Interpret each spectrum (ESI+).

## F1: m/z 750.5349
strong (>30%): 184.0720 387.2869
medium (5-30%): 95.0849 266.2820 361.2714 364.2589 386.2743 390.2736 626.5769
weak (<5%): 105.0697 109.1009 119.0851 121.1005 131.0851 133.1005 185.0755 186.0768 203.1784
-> Composition C43H77NO7P+; not identified further. Class: Glycerophospholipids. RT = 4706 s

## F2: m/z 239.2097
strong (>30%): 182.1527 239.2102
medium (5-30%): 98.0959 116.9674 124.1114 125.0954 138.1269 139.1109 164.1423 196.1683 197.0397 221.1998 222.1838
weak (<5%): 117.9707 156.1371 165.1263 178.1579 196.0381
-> C14H27N2O+; most likely C14H26N2O as [M+H]+. No structure assigned. RT = 4712 s

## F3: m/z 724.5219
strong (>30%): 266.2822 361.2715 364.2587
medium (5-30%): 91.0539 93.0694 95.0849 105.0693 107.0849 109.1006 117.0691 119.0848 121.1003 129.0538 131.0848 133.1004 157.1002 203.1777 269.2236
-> Composition C41H75NO7P+; not identified further. Class: Glycerophospholipids. RT = 4714 s

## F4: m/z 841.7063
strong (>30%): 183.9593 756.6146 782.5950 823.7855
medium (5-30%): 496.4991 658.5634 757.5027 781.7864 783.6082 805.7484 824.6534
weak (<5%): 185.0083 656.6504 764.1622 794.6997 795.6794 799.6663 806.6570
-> No confident match or formula. RT = 4740 s

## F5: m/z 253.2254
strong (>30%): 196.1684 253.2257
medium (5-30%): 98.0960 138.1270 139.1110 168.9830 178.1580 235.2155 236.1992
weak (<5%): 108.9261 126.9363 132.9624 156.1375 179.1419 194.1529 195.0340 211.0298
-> Composition C15H29N2O+; not identified further. RT = 4744 s

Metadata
Organism or sample type: Mus musculus
Preparation in this study: Modified Folch chloroform-methanol-water extraction; lipid layer in methanol; nanoUPLC HSS T3 column, 90 min gradient; Velos Orbitrap, HCD and CID, positive mode.
Material: lung
Strain: C57BL/6J
Method: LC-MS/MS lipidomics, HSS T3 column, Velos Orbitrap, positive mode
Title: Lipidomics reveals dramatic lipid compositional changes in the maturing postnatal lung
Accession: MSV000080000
